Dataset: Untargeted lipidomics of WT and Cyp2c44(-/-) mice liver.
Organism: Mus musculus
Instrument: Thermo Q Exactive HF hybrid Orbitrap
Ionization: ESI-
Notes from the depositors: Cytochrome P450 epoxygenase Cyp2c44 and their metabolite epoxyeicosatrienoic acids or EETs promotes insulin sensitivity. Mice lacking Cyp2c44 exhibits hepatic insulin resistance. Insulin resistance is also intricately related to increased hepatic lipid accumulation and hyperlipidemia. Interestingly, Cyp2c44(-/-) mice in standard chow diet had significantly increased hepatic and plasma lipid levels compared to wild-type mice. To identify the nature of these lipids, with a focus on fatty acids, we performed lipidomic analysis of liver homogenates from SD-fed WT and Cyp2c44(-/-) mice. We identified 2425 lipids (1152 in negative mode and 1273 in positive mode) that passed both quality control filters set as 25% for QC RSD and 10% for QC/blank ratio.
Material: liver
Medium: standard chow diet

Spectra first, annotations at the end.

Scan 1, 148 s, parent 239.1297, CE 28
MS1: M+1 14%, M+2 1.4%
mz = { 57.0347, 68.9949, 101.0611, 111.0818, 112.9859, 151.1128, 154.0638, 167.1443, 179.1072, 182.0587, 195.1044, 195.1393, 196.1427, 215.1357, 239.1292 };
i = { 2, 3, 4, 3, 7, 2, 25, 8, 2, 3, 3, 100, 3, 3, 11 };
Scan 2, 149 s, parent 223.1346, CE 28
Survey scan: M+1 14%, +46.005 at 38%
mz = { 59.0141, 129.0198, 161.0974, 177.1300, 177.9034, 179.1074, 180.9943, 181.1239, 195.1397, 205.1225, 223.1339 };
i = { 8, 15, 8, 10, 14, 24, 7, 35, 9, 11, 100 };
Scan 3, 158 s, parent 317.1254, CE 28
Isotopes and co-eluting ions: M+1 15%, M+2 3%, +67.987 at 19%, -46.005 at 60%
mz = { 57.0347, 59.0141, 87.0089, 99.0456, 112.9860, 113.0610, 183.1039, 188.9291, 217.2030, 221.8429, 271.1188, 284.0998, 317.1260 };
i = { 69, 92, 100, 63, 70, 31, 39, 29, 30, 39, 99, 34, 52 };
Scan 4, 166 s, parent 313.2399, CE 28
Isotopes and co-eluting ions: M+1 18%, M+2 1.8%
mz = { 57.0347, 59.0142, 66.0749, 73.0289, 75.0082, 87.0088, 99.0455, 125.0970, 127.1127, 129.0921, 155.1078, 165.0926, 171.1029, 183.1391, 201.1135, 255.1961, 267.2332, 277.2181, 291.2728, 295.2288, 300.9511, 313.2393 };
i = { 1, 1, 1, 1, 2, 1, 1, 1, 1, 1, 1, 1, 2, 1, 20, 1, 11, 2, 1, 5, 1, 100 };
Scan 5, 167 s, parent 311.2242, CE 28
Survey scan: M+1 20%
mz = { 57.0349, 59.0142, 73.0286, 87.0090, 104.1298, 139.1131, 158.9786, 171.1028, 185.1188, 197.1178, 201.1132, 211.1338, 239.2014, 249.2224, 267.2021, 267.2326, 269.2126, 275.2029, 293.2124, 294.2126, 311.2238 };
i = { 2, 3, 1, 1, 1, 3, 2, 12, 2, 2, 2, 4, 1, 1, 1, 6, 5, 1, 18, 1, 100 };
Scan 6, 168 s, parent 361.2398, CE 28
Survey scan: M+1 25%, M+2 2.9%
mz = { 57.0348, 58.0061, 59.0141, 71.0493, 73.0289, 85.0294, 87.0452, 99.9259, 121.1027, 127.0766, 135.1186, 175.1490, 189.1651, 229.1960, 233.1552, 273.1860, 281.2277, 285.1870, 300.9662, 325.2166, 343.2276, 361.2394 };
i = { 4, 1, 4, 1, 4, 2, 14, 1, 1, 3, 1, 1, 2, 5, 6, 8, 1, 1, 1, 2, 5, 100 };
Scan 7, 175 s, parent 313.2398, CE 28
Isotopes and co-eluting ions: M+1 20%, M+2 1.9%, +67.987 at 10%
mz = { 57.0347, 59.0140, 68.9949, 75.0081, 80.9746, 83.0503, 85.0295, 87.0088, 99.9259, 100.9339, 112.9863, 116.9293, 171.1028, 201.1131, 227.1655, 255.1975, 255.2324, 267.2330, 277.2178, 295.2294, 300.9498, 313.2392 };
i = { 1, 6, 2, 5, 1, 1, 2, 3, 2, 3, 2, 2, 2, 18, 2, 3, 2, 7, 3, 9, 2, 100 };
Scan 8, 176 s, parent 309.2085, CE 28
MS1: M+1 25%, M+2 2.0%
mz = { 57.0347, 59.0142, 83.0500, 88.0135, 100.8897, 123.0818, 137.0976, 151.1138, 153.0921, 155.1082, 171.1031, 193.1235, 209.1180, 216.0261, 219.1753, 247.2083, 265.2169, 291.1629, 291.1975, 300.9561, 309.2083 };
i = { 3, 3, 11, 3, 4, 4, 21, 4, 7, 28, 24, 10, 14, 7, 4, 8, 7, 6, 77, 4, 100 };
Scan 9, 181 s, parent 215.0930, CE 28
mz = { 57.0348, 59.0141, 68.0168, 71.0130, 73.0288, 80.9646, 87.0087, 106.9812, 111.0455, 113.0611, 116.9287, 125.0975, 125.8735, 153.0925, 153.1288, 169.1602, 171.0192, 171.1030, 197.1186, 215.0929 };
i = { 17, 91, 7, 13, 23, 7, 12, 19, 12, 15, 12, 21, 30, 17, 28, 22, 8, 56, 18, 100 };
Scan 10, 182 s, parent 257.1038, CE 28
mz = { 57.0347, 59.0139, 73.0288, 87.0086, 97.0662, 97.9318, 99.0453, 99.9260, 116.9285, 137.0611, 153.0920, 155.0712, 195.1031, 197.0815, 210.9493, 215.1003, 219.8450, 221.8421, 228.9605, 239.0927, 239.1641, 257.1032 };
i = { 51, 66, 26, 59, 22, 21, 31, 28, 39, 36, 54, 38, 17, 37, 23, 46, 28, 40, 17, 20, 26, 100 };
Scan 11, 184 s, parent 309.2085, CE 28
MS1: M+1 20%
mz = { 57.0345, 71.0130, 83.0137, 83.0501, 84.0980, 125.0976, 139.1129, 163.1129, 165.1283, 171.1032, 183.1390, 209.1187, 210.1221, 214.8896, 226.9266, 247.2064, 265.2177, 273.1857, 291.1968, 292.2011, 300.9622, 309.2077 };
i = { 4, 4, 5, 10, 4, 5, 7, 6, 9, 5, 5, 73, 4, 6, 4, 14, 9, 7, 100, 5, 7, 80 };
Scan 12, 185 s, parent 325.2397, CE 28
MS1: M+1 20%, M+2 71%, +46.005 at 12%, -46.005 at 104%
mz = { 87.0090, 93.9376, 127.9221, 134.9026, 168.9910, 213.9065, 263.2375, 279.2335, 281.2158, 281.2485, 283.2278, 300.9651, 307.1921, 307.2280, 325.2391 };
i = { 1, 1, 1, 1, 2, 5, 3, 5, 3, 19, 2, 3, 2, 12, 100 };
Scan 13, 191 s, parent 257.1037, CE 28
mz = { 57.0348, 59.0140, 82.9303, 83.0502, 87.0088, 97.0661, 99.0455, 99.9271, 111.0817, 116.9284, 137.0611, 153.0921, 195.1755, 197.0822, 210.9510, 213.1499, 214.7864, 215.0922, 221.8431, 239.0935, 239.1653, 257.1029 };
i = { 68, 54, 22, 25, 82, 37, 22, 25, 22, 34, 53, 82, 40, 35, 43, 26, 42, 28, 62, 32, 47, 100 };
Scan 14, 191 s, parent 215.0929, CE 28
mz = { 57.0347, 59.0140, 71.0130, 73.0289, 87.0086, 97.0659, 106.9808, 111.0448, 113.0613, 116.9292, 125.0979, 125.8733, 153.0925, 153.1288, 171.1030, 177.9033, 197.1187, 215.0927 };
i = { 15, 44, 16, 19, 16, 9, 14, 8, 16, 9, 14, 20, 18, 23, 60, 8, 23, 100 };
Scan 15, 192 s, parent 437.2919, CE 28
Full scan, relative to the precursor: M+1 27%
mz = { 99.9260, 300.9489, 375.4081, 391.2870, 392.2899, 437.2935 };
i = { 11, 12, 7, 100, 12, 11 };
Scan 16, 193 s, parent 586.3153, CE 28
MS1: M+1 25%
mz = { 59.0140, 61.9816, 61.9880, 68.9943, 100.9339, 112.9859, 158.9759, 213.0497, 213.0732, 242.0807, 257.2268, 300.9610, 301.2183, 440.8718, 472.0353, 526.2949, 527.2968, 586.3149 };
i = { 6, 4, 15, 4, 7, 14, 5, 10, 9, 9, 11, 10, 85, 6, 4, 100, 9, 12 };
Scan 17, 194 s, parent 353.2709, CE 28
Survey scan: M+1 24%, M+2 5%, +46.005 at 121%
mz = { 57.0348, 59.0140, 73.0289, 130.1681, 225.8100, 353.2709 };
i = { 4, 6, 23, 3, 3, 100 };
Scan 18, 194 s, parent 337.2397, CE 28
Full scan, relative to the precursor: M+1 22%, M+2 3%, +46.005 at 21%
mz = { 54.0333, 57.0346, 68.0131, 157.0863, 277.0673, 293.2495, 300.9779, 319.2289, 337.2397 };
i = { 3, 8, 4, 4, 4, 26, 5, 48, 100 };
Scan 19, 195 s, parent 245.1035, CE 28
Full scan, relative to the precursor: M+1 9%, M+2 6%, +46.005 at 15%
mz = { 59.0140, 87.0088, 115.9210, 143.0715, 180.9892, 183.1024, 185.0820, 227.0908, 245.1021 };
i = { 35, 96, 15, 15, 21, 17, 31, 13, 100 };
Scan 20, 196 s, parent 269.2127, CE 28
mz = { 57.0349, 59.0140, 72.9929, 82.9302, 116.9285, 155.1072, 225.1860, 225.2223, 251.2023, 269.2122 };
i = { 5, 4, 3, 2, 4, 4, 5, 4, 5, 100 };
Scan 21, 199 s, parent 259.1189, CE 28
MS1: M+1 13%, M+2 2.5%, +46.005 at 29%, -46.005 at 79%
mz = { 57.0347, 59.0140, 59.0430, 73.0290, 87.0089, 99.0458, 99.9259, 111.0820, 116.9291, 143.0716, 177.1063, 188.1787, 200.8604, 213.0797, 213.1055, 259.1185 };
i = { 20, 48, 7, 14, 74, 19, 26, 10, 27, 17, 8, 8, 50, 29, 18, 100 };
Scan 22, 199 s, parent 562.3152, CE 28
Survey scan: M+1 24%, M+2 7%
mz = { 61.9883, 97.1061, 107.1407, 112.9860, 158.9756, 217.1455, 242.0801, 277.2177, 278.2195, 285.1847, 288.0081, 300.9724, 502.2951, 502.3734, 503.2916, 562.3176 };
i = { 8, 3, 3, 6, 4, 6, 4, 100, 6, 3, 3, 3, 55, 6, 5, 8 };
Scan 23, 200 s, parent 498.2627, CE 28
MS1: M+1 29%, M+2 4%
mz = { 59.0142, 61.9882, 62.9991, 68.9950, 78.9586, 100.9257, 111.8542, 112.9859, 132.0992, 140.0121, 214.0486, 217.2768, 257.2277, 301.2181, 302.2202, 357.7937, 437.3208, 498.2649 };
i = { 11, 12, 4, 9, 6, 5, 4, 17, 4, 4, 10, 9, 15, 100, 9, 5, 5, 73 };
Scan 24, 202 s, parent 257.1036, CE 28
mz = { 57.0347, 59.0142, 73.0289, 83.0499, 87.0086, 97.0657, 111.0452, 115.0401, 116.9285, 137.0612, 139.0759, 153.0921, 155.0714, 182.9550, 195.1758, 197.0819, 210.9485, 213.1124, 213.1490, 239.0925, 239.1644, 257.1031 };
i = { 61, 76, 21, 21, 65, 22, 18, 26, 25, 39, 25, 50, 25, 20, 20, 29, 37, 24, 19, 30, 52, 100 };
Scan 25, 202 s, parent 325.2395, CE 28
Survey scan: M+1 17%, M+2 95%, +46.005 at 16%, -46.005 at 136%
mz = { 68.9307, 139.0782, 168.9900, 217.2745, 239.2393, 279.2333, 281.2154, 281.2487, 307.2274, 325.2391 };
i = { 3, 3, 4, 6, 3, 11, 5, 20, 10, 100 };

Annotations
1 (239.1297): The ion is C13H19O4-.
Annotated peaks: m/z 239.1292 C13H19O4- (precursor); m/z 195.1393 C12H19O2- (CO2 lost); m/z 167.1443 C11H19O- (C2O3 lost); m/z 154.0638 C8H10O3-•; m/z 101.0611 C5H9O2-
2 (223.1346): The ion is C13H19O3-.
Annotated peaks: m/z 223.1339 C13H19O3- (precursor); m/z 195.1397 C12H19O2- (CO lost); m/z 181.1239 C11H17O2- (C2H2O lost); m/z 179.1074 C11H15O2- (C2H4O lost); m/z 161.0974 C11H13O- (C2H6O2 lost); m/z 59.0141 C2H3O2-
3 (317.1254): The ion is C14H21O8-.
Annotated peaks: m/z 317.1260 C14H21O8- (precursor); m/z 271.1188 C13H19O6- (CH2O2 lost); m/z 183.1039 C10H15O3-; m/z 113.0610 C6H9O2-; m/z 99.0456 C5H7O2-; m/z 87.0089 C3H3O3-; m/z 59.0141 C2H3O2-; m/z 57.0347 C3H5O-
4 (313.2399): The ion is C18H33O4-. Likely class: Fatty Acyls.
Annotated peaks: m/z 313.2393 C18H33O4- (precursor); m/z 295.2288 C18H31O3- (H2O lost); m/z 277.2181 C18H29O2- (2 H2O lost); m/z 267.2332 C17H31O2- (CH2O2 lost); m/z 255.1961 C15H27O3- (C3H6O lost); m/z 201.1135 C10H17O4-; m/z 183.1391 C11H19O2-; m/z 171.1029 C9H15O3-; m/z 155.1078 C9H15O2-; m/z 129.0921 C7H13O2-; m/z 127.1127 C8H15O-; m/z 125.0970 C8H13O-; m/z 87.0088 C3H3O3-; m/z 75.0082 C2H3O3-; m/z 73.0289 C3H5O2-; m/z 59.0142 C2H3O2-; m/z 57.0347 C3H5O-
5 (311.2242): Ion formula probably C18H31O4-.
Annotated peaks: m/z 311.2238 C18H31O4- (precursor); m/z 293.2124 C18H29O3- (H2O lost); m/z 275.2029 C18H27O2- (2 H2O lost); m/z 269.2126 C16H29O3- (C2H2O lost); m/z 267.2326 C17H31O2- (CO2 lost); m/z 249.2224 C17H29O- (CH2O3 lost); m/z 239.2014 C15H27O2- (C3H4O2 lost); m/z 211.1338 C12H19O3-; m/z 201.1132 C10H17O4-; m/z 197.1178 C11H17O3-; m/z 185.1188 C10H17O3-; m/z 171.1028 C9H15O3-; m/z 139.1131 C9H15O-; m/z 87.0090 C3H3O3-; m/z 73.0286 C3H5O2-; m/z 59.0142 C2H3O2-; m/z 57.0349 C3H5O-
6 (361.2398): Level 3: C22H34O4 | [M-H]- | FA 22:5;O2 or isomer.
Annotated peaks: m/z 361.2394 C22H33O4- (precursor); m/z 343.2276 C22H31O3- (H2O lost); m/z 325.2166 C22H29O2- (2 H2O lost); m/z 285.1870 C19H25O2- (C3H8O2 lost); m/z 281.2277 C21H29- (CH4O4 lost); m/z 273.1860 C18H25O2- (C4H8O2 lost); m/z 229.1960 C17H25-; m/z 175.1490 C13H19-; m/z 135.1186 C10H15-; m/z 121.1027 C9H13-; m/z 87.0452 C4H7O2-; m/z 85.0294 C4H5O2-; m/z 73.0289 C3H5O2-; m/z 59.0141 C2H3O2-; m/z 57.0348 C3H5O-
7 (313.2398): Ion formula probably C18H33O4-.
Annotated peaks: m/z 313.2392 C18H33O4- (precursor); m/z 295.2294 C18H31O3- (H2O lost); m/z 277.2178 C18H29O2- (2 H2O lost); m/z 267.2330 C17H31O2- (CH2O2 lost); m/z 255.2324 C16H31O2- (C2H2O2 lost); m/z 255.1975 C15H27O3- (C3H6O lost); m/z 227.1655 C13H23O3- (C5H10O lost); m/z 201.1131 C10H17O4-; m/z 171.1028 C9H15O3-; m/z 87.0088 C3H3O3-; m/z 85.0295 C4H5O2-; m/z 83.0503 C5H7O-; m/z 75.0081 C2H3O3-; m/z 59.0140 C2H3O2-; m/z 57.0347 C3H5O-
8 (309.2085): The ion is C18H29O4-.
Annotated peaks: m/z 309.2083 C18H29O4- (precursor); m/z 291.1975 C18H27O3- (H2O lost); m/z 265.2169 C17H29O2- (CO2 lost); m/z 219.1753 C15H23O- (C3H6O3 lost); m/z 209.1180 C12H17O3-; m/z 193.1235 C12H17O2-; m/z 171.1031 C9H15O3-; m/z 155.1082 C9H15O2-; m/z 153.0921 C9H13O2-; m/z 151.1138 C10H15O-; m/z 137.0976 C9H13O-; m/z 123.0818 C8H11O-; m/z 83.0500 C5H7O-; m/z 57.0347 C3H5O-
9 (215.0930): The ion is C10H15O5-.
Annotated peaks: m/z 215.0929 C10H15O5- (precursor); m/z 171.1030 C9H15O3- (CO2 lost); m/z 153.0925 C9H13O2- (CH2O3 lost); m/z 125.0975 C8H13O- (C2H2O4 lost); m/z 113.0611 C6H9O2-; m/z 111.0455 C6H7O2-; m/z 87.0087 C3H3O3-; m/z 73.0288 C3H5O2-; m/z 71.0130 C3H3O2-; m/z 59.0141 C2H3O2-; m/z 57.0348 C3H5O-
10 (257.1038): The ion is C12H17O6-.
Annotated peaks: m/z 257.1032 C12H17O6- (precursor); m/z 239.0927 C12H15O5- (H2O lost); m/z 197.0815 C10H13O4- (C2H4O2 lost); m/z 195.1031 C11H15O3- (CH2O3 lost); m/z 155.0712 C8H11O3-; m/z 153.0920 C9H13O2-; m/z 137.0611 C8H9O2-; m/z 99.0453 C5H7O2-; m/z 97.0662 C6H9O-; m/z 87.0086 C3H3O3-; m/z 73.0288 C3H5O2-; m/z 59.0139 C2H3O2-; m/z 57.0347 C3H5O-
11 (309.2085): Likely formula C18H30O4 ([M-H]-, ion C18H29O4-).
Annotated peaks: m/z 309.2077 C18H29O4- (precursor); m/z 291.1968 C18H27O3- (H2O lost); m/z 273.1857 C18H25O2- (2 H2O lost); m/z 265.2177 C17H29O2- (CO2 lost); m/z 247.2064 C17H27O- (CH2O3 lost); m/z 209.1187 C12H17O3-; m/z 183.1390 C11H19O2-; m/z 171.1032 C9H15O3-; m/z 165.1283 C11H17O-; m/z 163.1129 C11H15O-; m/z 139.1129 C9H15O-; m/z 125.0976 C8H13O-; m/z 83.0501 C5H7O-; m/z 83.0137 C4H3O2-; m/z 57.0345 C3H5O-
12 (325.2397): The ion is C19H33O4-.
Annotated peaks: m/z 325.2391 C19H33O4- (precursor); m/z 307.2280 C19H31O3- (H2O lost); m/z 283.2278 C17H31O3- (C2H2O lost); m/z 281.2485 C18H33O2- (CO2 lost); m/z 279.2335 C18H31O2- (CH2O2 lost); m/z 263.2375 C18H31O- (CH2O3 lost); m/z 87.0090 C3H3O3-
13 (257.1037): The ion is C12H17O6-.
Annotated peaks: m/z 257.1029 C12H17O6- (precursor); m/z 239.0935 C12H15O5- (H2O lost); m/z 215.0922 C10H15O5- (C2H2O lost); m/z 197.0822 C10H13O4- (C2H4O2 lost); m/z 153.0921 C9H13O2-; m/z 137.0611 C8H9O2-; m/z 111.0817 C7H11O-; m/z 99.0455 C5H7O2-; m/z 97.0661 C6H9O-; m/z 87.0088 C3H3O3-; m/z 83.0502 C5H7O-; m/z 59.0140 C2H3O2-; m/z 57.0348 C3H5O-
14 (215.0929): The ion is C10H15O5-.
Annotated peaks: m/z 215.0927 C10H15O5- (precursor); m/z 171.1030 C9H15O3- (CO2 lost); m/z 153.0925 C9H13O2- (CH2O3 lost); m/z 125.0979 C8H13O- (C2H2O4 lost); m/z 113.0613 C6H9O2-; m/z 111.0448 C6H7O2-; m/z 97.0659 C6H9O-; m/z 87.0086 C3H3O3-; m/z 73.0289 C3H5O2-; m/z 71.0130 C3H3O2-; m/z 59.0140 C2H3O2-; m/z 57.0347 C3H5O-
15 (437.2919): The ion is C25H41O6-.
Annotated peaks: m/z 437.2935 C25H41O6- (precursor); m/z 391.2870 C24H39O4- (CH2O2 lost)
16 (586.3153): Lipid: LPC 20:5 (C28H48NO7P, [M+HCOO]-).
Annotated peaks: m/z 586.3149 C29H49NO9P- (precursor); m/z 526.2949 C27H45NO7P- (C2H4O2 lost); m/z 301.2183 C20H29O2-; m/z 242.0807 C7H17NO6P-; m/z 59.0140 C2H3O2-
17 (353.2709): The ion is C21H37O4-.
Annotated peaks: m/z 353.2709 C21H37O4- (precursor); m/z 73.0289 C3H5O2-; m/z 59.0140 C2H3O2-; m/z 57.0348 C3H5O-
18 (337.2397): Likely formula C20H34O4 ([M-H]-, ion C20H33O4-).
Annotated peaks: m/z 337.2397 C20H33O4- (precursor); m/z 319.2289 C20H31O3- (H2O lost); m/z 293.2495 C19H33O2- (CO2 lost); m/z 157.0863 C8H13O3-; m/z 57.0346 C3H5O-
19 (245.1035): The ion is C11H17O6-.
Annotated peaks: m/z 245.1021 C11H17O6- (precursor); m/z 185.0820 C9H13O4- (C2H4O2 lost); m/z 183.1024 C10H15O3- (CH2O3 lost); m/z 143.0715 C7H11O3-; m/z 87.0088 C3H3O3-; m/z 59.0140 C2H3O2-
20 (269.2127): The ion is C16H29O3-. May be an in-source fragment.
Annotated peaks: m/z 269.2122 C16H29O3- (precursor); m/z 251.2023 C16H27O2- (H2O lost); m/z 225.2223 C15H29O- (CO2 lost); m/z 225.1860 C14H25O2- (C2H4O lost); m/z 155.1072 C9H15O2-; m/z 72.9929 C2HO3-; m/z 59.0140 C2H3O2-; m/z 57.0349 C3H5O-
21 (259.1189): The ion is C12H19O6-.
Annotated peaks: m/z 259.1185 C12H19O6- (precursor); m/z 143.0716 C7H11O3-; m/z 111.0820 C7H11O-; m/z 99.0458 C5H7O2-; m/z 87.0089 C3H3O3-; m/z 73.0290 C3H5O2-; m/z 59.0140 C2H3O2-; m/z 57.0347 C3H5O-
22 (562.3152): LPC 18:3, C26H48NO7P, [M+HCOO]-; lysophosphatidylcholine by its class-specific fragments.
Annotated peaks: m/z 562.3176 C27H49NO9P- (precursor); m/z 502.2951 C25H45NO7P- (C2H4O2 lost); m/z 277.2177 C18H29O2-; m/z 217.1455 C11H21O4-
23 (498.2627): Fragments are those of a lysophosphatidylethanolamine. Mass fits LPE 20:5, C25H42NO7P, as [M-H]-.
Annotated peaks: m/z 498.2649 C25H41NO7P- (precursor); m/z 301.2181 C20H29O2-; m/z 257.2277 C19H29-; m/z 214.0486 C5H13NO6P-; m/z 140.0121 C2H7NO4P-; m/z 78.9586 O3P-; m/z 59.0142 C2H3O2-
24 (257.1036): The ion is C12H17O6-.
Annotated peaks: m/z 257.1031 C12H17O6- (precursor); m/z 239.0925 C12H15O5- (H2O lost); m/z 197.0819 C10H13O4- (C2H4O2 lost); m/z 155.0714 C8H11O3-; m/z 153.0921 C9H13O2-; m/z 139.0759 C8H11O2-; m/z 137.0612 C8H9O2-; m/z 115.0401 C5H7O3-; m/z 111.0452 C6H7O2-; m/z 97.0657 C6H9O-; m/z 87.0086 C3H3O3-; m/z 83.0499 C5H7O-; m/z 73.0289 C3H5O2-; m/z 59.0142 C2H3O2-; m/z 57.0347 C3H5O-
25 (325.2395): The ion is C19H33O4-.
Annotated peaks: m/z 325.2391 C19H33O4- (precursor); m/z 307.2274 C19H31O3- (H2O lost); m/z 281.2487 C18H33O2- (CO2 lost); m/z 279.2333 C18H31O2- (CH2O2 lost); m/z 239.2393 C16H31O- (C3H2O3 lost)
